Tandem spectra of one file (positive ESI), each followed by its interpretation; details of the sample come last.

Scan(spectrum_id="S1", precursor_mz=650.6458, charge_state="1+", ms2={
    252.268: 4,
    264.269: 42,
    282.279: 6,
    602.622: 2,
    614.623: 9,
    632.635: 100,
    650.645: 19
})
Head-group and chain ions give ceramide: Cer 18:1;O2/24:0, C42H83NO3, [M+H]+. Double-bond positions are not determined. It comes off at 9.0 min.
Peaks:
  650.645 C42H84NO3+ precursor
  632.635 C42H82NO2+ (H2O lost)
  614.623 C42H80NO+ (2 H2O lost)
  282.279 C18H36NO+
  264.269 C18H34N+

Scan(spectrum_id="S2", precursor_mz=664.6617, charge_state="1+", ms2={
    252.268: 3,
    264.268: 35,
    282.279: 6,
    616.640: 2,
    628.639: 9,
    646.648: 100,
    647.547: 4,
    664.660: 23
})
Lipid: Cer 18:1;O2/25:0 (C43H85NO3, [M+H]+). Double-bond positions are not determined. It comes off at 9.2 min.
Peaks:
  664.660 C43H86NO3+ precursor
  646.648 C43H84NO2+ (H2O lost)
  628.639 C43H82NO+ (2 H2O lost)
  282.279 C18H36NO+
  264.268 C18H34N+

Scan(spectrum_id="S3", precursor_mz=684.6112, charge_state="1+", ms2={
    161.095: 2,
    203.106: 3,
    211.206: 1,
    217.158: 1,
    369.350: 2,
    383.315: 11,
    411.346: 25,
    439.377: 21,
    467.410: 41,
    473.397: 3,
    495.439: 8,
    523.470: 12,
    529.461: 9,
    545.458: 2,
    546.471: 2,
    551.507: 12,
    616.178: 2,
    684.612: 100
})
Ion formula C41H82NO6+; adduct and structure open. Class: Glycerolipids. It comes off at 9.2 min.
Peaks:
  684.612 C41H82NO6+ precursor
  551.507 C38H65NO+•
  523.470 C33H63O4+
  495.439 C31H59O4+
  467.410 C29H55O4+
  439.377 C27H51O4+
  411.346 C25H47O4+
  383.315 C23H43O4+
  369.350 C27H45+
  203.106 C13H15O2+

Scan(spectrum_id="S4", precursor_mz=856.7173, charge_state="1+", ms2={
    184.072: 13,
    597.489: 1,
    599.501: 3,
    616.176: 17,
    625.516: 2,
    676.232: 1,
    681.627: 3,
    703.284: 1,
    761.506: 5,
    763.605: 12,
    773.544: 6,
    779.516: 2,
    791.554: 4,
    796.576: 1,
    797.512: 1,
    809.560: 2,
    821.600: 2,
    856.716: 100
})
[M+H]+ of PC O-42:2, C50H98NO7P (rule-based lipid annotation). Sum composition; the individual chains are not resolved. It comes off at 9.2 min.
Peaks:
  856.716 C50H99NO7P+ precursor
  625.516 C34H74O7P+
  184.072 C5H15NO4P+

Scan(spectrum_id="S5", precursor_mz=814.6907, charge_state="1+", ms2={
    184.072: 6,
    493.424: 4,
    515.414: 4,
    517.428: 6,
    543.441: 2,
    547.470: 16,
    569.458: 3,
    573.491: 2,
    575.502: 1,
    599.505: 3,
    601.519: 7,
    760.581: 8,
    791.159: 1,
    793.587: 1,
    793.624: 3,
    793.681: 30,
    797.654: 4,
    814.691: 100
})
triacylglycerol; TG 48:5; C51H88O6; [M+NH4]+. It comes off at 9.6 min.
Peaks:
  814.691 C51H92NO6+ precursor
  601.519 C39H69O4+
  599.505 C39H67O4+
  575.502 C37H67O4+
  573.491 C37H65O4+
  569.458 C37H61O4+
  547.470 C35H63O4+
  543.441 C35H59O4+
  517.428 C33H57O4+
  493.424 C31H57O4+

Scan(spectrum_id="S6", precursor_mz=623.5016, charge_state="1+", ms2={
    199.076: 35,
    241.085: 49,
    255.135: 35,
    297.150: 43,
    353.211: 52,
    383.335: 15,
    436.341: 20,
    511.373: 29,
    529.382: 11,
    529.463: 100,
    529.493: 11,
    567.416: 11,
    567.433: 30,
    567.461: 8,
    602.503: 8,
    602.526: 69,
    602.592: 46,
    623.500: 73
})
Ion formula C41H67O4+; adduct and structure open. This ion alone may not settle the call. It comes off at 9.7 min.
Peaks:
  623.500 C41H67O4+ precursor
  529.463 C35H61O3+ (C6H6O lost)
  353.211 C23H29O3+
  297.150 C19H21O3+
  241.085 C15H13O3+
  199.076 C13H11O2+

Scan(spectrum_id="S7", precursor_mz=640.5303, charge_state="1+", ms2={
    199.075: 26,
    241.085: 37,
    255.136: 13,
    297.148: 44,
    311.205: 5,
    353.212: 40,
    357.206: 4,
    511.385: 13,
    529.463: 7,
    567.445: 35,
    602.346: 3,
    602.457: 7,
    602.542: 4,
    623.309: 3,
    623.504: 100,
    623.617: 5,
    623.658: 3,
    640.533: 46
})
Likely formula C41H66O4 ([M+NH4]+, ion C41H70NO4+). It comes off at 9.7 min.
Peaks:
  640.533 C41H70NO4+ precursor
  623.504 C41H67O4+ (NH3 lost)
  529.463 C35H61O3+
  357.206 C22H29O4+
  297.148 C19H21O3+
  255.136 C17H19O2+
  241.085 C15H13O3+
  199.075 C13H11O2+

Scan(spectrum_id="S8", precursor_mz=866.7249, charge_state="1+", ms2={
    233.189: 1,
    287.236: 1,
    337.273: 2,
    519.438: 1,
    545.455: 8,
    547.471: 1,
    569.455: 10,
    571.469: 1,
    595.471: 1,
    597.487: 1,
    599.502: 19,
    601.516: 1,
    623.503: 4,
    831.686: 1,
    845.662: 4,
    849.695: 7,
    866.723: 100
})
triacylglycerol; TG 52:7; C55H92O6; [M+NH4]+. It comes off at 9.7 min.
Peaks:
  866.723 C55H96NO6+ precursor
  849.695 C55H93O6+ (NH3 lost)
  623.503 C41H67O4+
  599.502 C39H67O4+
  597.487 C39H65O4+
  571.469 C37H63O4+
  569.455 C37H61O4+
  547.471 C35H63O4+
  545.455 C35H61O4+
  337.273 C21H37O3+

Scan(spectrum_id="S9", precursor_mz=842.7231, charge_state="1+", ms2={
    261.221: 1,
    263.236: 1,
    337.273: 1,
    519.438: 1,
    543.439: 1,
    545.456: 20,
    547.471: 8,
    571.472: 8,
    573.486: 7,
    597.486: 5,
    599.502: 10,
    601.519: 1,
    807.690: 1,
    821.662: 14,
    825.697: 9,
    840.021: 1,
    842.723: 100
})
[M+NH4]+ of TG 50:5, C53H92O6 (rule-based lipid annotation). Sum composition; the individual chains are not resolved. It comes off at 9.8 min.
Peaks:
  842.723 C53H96NO6+ precursor
  825.697 C53H93O6+ (NH3 lost)
  807.690 C53H91O5+ (H2O + NH3 lost)
  601.519 C39H69O4+
  599.502 C39H67O4+
  597.486 C39H65O4+
  573.486 C37H65O4+
  571.472 C37H63O4+
  547.471 C35H63O4+
  545.456 C35H61O4+
  543.439 C35H59O4+

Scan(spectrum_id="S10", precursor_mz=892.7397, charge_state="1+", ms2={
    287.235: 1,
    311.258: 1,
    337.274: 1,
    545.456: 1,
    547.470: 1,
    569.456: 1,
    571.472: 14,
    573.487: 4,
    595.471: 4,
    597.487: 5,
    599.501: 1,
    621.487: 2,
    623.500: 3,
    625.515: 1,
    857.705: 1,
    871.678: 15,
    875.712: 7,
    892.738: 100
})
triacylglycerol; TG 54:8; C57H94O6; [M+NH4]+. It comes off at 9.8 min.
Peaks:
  892.738 C57H98NO6+ precursor
  875.712 C57H95O6+ (NH3 lost)
  857.705 C57H93O5+ (H2O + NH3 lost)
  625.515 C41H69O4+
  623.500 C41H67O4+
  621.487 C41H65O4+
  599.501 C39H67O4+
  597.487 C39H65O4+
  595.471 C39H63O4+
  573.487 C37H65O4+
  571.472 C37H63O4+
  547.470 C35H63O4+
  545.456 C35H61O4+
  337.274 C21H37O3+
  311.258 C19H35O3+
  287.235 C20H31O+

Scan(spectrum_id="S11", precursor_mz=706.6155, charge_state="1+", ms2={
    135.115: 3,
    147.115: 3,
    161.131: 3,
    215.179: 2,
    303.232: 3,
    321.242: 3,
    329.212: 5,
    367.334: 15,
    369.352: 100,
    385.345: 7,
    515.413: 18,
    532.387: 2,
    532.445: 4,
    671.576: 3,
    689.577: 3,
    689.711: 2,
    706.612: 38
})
Lipid CE 20:4;O (C47H76O3, [M+NH4]+); chains and positions are not fixed. It comes off at 9.8 min.
Peaks:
  706.612 C47H80NO3+ precursor
  385.345 C27H45O+
  369.352 C27H45+
  367.334 C27H43+
  329.212 C21H29O3+

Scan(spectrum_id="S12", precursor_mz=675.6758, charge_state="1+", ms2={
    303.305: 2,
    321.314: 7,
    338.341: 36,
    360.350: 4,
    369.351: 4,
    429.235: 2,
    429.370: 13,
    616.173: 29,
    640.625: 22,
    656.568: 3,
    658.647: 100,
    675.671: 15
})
Precursor ion composition C44H87N2O2+; no structure assigned. It comes off at 9.9 min.
Peaks:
  675.671 C44H87N2O2+ precursor
  658.647 C44H84NO2+ (NH3 lost)
  369.351 C27H45+
  338.341 C22H44NO+
  321.314 C22H41O+

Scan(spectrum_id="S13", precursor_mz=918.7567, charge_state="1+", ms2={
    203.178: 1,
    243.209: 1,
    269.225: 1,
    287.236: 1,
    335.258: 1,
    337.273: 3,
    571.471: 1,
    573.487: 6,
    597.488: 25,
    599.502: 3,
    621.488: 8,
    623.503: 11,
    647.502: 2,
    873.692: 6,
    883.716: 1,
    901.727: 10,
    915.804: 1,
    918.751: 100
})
Lipid: TG 56:9 (C59H96O6, [M+NH4]+). Sum composition; the individual chains are not resolved. It comes off at 9.9 min.
Peaks:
  918.751 C59H100NO6+ precursor
  901.727 C59H97O6+ (NH3 lost)
  873.692 C57H93O6+ (C2H7N lost)
  647.502 C43H67O4+
  623.503 C41H67O4+
  621.488 C41H65O4+
  599.502 C39H67O4+
  597.488 C39H65O4+
  573.487 C37H65O4+
  337.273 C21H37O3+
  287.236 C20H31O+
  269.225 C20H29+

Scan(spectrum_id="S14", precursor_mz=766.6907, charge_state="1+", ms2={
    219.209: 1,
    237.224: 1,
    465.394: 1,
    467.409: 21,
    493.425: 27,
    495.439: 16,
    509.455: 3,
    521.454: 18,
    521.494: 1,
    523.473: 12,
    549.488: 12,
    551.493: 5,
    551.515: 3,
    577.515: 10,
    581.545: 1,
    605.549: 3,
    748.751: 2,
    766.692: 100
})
triacylglycerol; TG 44:1; C47H88O6; [M+NH4]+. It comes off at 9.9 min.
Peaks:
  766.692 C47H92NO6+ precursor
  605.549 C39H73O4+
  577.515 C37H69O4+
  549.488 C35H65O4+
  523.473 C33H63O4+
  521.494 C34H65O3+
  521.454 C33H61O4+
  509.455 C32H61O4+
  495.439 C31H59O4+
  493.425 C31H57O4+
  467.409 C29H55O4+
  465.394 C29H53O4+

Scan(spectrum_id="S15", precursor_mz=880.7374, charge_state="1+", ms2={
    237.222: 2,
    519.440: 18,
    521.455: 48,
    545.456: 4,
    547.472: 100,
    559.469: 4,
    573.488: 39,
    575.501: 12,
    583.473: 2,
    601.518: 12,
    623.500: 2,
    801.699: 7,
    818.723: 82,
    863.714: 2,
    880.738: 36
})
Likely formula C56H94O6 ([M+NH4]+, ion C56H98NO6+). Class: Glycerolipids. It comes off at 9.9 min.
Peaks:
  880.738 C56H98NO6+ precursor
  801.699 C51H93O6+ (C5H5N lost)
  601.518 C39H69O4+
  575.501 C37H67O4+
  573.488 C37H65O4+
  559.469 C36H63O4+
  547.472 C35H63O4+
  545.456 C35H61O4+
  521.455 C33H61O4+
  519.440 C33H59O4+

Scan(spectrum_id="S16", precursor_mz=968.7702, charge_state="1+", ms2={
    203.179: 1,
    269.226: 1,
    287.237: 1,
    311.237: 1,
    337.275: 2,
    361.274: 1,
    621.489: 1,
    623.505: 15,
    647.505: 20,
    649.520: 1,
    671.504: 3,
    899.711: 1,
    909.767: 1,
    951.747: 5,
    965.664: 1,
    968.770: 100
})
Level 3: TG 60:12 | C63H98O6 | [M+NH4]+. Only the total of carbons and double bonds is known. It comes off at 9.9 min.
Peaks:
  968.770 C63H102NO6+ precursor
  951.747 C63H99O6+ (NH3 lost)
  909.767 C62H101O4+ (CHNO2 lost)
  671.504 C45H67O4+
  649.520 C43H69O4+
  647.505 C43H67O4+
  623.505 C41H67O4+
  621.489 C41H65O4+
  361.274 C23H37O3+
  337.275 C21H37O3+
  287.237 C20H31O+
  269.226 C20H29+
  203.179 C15H23+

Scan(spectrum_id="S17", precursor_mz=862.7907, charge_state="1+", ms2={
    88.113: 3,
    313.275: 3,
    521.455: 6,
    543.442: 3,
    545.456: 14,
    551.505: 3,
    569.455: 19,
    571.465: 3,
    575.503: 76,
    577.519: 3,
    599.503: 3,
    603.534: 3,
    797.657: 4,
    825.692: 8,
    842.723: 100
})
[M+NH4]+ of TG 51:2, C54H100O6 (rule-based lipid annotation). Only the total of carbons and double bonds is known. It comes off at 9.9 min.
Peaks:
  575.503 C37H67O4+
  521.455 C33H61O4+

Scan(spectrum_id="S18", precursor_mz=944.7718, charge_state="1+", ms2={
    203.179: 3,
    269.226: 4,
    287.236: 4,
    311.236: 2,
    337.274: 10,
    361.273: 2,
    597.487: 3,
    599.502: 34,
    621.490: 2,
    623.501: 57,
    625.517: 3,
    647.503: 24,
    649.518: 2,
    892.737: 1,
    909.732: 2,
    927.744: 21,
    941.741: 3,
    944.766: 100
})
triacylglycerol; TG 58:10; C61H98O6; [M+NH4]+. Sum composition; the individual chains are not resolved. It comes off at 10.0 min.
Peaks:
  944.766 C61H102NO6+ precursor
  927.744 C61H99O6+ (NH3 lost)
  647.503 C43H67O4+
  625.517 C41H69O4+
  623.501 C41H67O4+
  599.502 C39H67O4+
  597.487 C39H65O4+
  337.274 C21H37O3+
  287.236 C20H31O+
  269.226 C20H29+
  203.179 C15H23+

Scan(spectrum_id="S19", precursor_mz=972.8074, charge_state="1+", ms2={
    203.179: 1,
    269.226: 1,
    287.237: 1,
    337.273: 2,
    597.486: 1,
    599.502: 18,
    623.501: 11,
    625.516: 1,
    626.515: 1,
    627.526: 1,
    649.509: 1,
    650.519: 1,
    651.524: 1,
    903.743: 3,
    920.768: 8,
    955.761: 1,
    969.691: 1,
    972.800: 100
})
Ion formula C63H106NO6+; adduct and structure open. Class: Glycerolipids. It comes off at 10.0 min.
Peaks:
  972.800 C63H106NO6+ precursor
  920.768 C59H102NO6+ (C4H4 lost)
  903.743 C59H99O6+ (C4H7N lost)
  626.515 C40H68NO4+
  625.516 C41H69O4+
  623.501 C41H67O4+
  599.502 C39H67O4+
  337.273 C21H37O3+

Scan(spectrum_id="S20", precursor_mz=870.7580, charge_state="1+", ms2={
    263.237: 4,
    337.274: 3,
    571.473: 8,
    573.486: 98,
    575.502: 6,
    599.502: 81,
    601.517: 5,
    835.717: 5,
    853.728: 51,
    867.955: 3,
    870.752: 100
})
Level 3: TG 52:5 | C55H96O6 | [M+NH4]+. Only the total of carbons and double bonds is known. It comes off at 10.0 min.
Peaks:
  870.752 C55H100NO6+ precursor
  853.728 C55H97O6+ (NH3 lost)
  835.717 C55H95O5+ (H2O + NH3 lost)
  601.517 C39H69O4+
  599.502 C39H67O4+
  575.502 C37H67O4+
  573.486 C37H65O4+
  571.473 C37H63O4+
  263.237 C18H31O+

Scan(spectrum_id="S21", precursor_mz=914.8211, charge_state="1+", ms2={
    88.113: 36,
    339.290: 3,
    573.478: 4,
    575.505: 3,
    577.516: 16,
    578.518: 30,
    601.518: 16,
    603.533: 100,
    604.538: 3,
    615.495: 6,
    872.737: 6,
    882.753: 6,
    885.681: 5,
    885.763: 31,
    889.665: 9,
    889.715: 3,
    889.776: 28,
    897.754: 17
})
Ion formula C58H108NO6+; adduct and structure open. It comes off at 10.0 min.
Peaks:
  615.495 C39H67O5+
  603.533 C39H71O4+
  601.518 C39H69O4+
  577.516 C37H69O4+

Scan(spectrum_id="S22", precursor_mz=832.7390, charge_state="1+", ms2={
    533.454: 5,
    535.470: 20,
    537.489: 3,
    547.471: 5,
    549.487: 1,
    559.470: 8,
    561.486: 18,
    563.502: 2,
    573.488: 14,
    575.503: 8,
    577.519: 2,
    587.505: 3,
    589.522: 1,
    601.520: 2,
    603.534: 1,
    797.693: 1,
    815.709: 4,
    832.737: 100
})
triacylglycerol; TG 49:3; C52H94O6; [M+NH4]+. Sum composition; the individual chains are not resolved. It comes off at 10.1 min.
Peaks:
  832.737 C52H98NO6+ precursor
  815.709 C52H95O6+ (NH3 lost)
  603.534 C39H71O4+
  601.520 C39H69O4+
  589.522 C38H69O4+
  587.505 C38H67O4+
  577.519 C37H69O4+
  575.503 C37H67O4+
  573.488 C37H65O4+
  563.502 C36H67O4+
  561.486 C36H65O4+
  559.470 C36H63O4+
  549.487 C35H65O4+
  547.471 C35H63O4+
  537.489 C34H65O4+
  535.470 C34H63O4+
  533.454 C34H61O4+

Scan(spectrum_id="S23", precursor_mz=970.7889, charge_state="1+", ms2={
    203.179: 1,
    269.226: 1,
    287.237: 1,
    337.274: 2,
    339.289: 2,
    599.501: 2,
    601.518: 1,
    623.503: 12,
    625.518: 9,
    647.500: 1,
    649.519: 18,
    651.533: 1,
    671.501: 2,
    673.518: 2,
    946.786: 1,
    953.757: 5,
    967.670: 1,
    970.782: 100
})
triacylglycerol; TG 60:11; C63H100O6; [M+NH4]+. It comes off at 10.1 min.
Peaks:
  970.782 C63H104NO6+ precursor
  953.757 C63H101O6+ (NH3 lost)
  673.518 C45H69O4+
  671.501 C45H67O4+
  649.519 C43H69O4+
  647.500 C43H67O4+
  625.518 C41H69O4+
  623.503 C41H67O4+
  601.518 C39H69O4+
  599.501 C39H67O4+
  339.289 C21H39O3+
  337.274 C21H37O3+
  269.226 C20H29+
  203.179 C15H23+

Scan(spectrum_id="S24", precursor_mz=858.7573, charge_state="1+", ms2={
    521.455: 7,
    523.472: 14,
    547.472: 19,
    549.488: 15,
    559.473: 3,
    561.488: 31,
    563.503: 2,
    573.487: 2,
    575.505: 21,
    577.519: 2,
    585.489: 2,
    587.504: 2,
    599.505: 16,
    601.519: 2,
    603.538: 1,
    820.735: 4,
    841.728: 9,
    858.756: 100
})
triacylglycerol; TG 51:4; C54H96O6; [M+NH4]+. It comes off at 10.1 min.
Peaks:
  858.756 C54H100NO6+ precursor
  841.728 C54H97O6+ (NH3 lost)
  820.735 C51H98NO6+ (C3H2 lost)
  603.538 C39H71O4+
  601.519 C39H69O4+
  599.505 C39H67O4+
  587.504 C38H67O4+
  585.489 C38H65O4+
  577.519 C37H69O4+
  575.505 C37H67O4+
  573.487 C37H65O4+
  563.503 C36H67O4+
  561.488 C36H65O4+
  559.473 C36H63O4+
  549.488 C35H65O4+
  547.472 C35H63O4+
  523.472 C33H63O4+
  521.455 C33H61O4+

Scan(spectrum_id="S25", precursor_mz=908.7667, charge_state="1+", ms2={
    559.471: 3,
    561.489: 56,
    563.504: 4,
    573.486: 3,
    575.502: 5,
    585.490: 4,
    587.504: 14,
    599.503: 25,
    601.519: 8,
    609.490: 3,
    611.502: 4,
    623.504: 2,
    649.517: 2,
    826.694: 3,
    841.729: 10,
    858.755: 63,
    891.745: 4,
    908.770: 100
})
Ion formula C58H102NO6+; adduct and structure open. Class: Glycerolipids. It comes off at 10.1 min.
Peaks:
  908.770 C58H102NO6+ precursor
  891.745 C58H99O6+ (NH3 lost)
  858.755 C54H100NO6+ (C4H2 lost)
  841.729 C54H97O6+ (C4H5N lost)
  826.694 C52H92NO6+ (C6H10 lost)
  611.502 C40H67O4+
  609.490 C40H65O4+
  601.519 C39H69O4+
  599.503 C39H67O4+
  587.504 C38H67O4+
  585.490 C38H65O4+
  575.502 C37H67O4+
  573.486 C37H65O4+
  563.504 C36H67O4+
  561.489 C36H65O4+
  559.471 C36H63O4+

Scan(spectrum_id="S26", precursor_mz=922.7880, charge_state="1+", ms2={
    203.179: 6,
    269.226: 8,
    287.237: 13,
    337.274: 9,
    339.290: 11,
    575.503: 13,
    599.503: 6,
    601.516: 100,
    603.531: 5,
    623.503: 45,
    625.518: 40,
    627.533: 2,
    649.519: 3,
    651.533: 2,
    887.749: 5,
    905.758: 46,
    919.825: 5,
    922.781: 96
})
Lipid: TG 56:7 (C59H100O6, [M+NH4]+). Only the total of carbons and double bonds is known. It comes off at 10.2 min.
Peaks:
  922.781 C59H104NO6+ precursor
  905.758 C59H101O6+ (NH3 lost)
  887.749 C59H99O5+ (H2O + NH3 lost)
  625.518 C41H69O4+
  623.503 C41H67O4+
  603.531 C39H71O4+
  601.516 C39H69O4+
  599.503 C39H67O4+
  575.503 C37H67O4+
  339.290 C21H39O3+
  337.274 C21H37O3+
  287.237 C20H31O+
  269.226 C20H29+
  203.179 C15H23+

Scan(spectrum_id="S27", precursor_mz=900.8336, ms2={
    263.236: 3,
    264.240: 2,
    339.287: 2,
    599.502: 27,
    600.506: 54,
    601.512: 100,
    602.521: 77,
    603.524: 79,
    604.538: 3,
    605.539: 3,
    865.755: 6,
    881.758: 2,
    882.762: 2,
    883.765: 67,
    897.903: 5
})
No annotation. It comes off at 10.3 min.

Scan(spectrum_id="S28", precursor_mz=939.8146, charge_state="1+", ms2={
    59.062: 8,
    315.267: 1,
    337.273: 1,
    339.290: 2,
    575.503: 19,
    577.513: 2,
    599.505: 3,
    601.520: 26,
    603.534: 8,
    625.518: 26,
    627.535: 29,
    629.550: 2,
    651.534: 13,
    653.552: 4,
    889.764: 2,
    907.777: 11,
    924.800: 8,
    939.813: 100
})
Ion formula C59H107N2O6+; adduct and structure open. This ion alone may not settle the call. It comes off at 10.4 min.
Peaks:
  939.813 C59H107N2O6+ precursor
  653.552 C43H73O4+
  601.520 C39H69O4+
  599.505 C39H67O4+
  577.513 C32H69N2O6+
  339.290 C21H39O3+
  337.273 C21H37O3+
  315.267 C22H35O+

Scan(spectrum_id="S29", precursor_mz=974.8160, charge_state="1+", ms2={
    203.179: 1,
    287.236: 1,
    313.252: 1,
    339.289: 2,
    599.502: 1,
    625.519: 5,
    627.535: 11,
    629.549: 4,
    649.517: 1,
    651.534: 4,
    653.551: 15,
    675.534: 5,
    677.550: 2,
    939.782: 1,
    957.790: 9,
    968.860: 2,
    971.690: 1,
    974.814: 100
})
[M+NH4]+ of TG 60:9, C63H104O6 (rule-based lipid annotation). Only the total of carbons and double bonds is known. It comes off at 10.4 min.
Peaks:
  974.814 C63H108NO6+ precursor
  957.790 C63H105O6+ (NH3 lost)
  939.782 C63H103O5+ (H2O + NH3 lost)
  677.550 C45H73O4+
  675.534 C45H71O4+
  653.551 C43H73O4+
  651.534 C43H71O4+
  649.517 C43H69O4+
  629.549 C41H73O4+
  627.535 C41H71O4+
  625.519 C41H69O4+
  599.502 C39H67O4+
  339.289 C21H39O3+
  313.252 C22H33O+
  287.236 C20H31O+
  203.179 C15H23+

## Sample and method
Sample origin: Mus musculus
Time: 10 months
Treatment: maternal Mediterranean diet plus BPA
Material: plasma
Study: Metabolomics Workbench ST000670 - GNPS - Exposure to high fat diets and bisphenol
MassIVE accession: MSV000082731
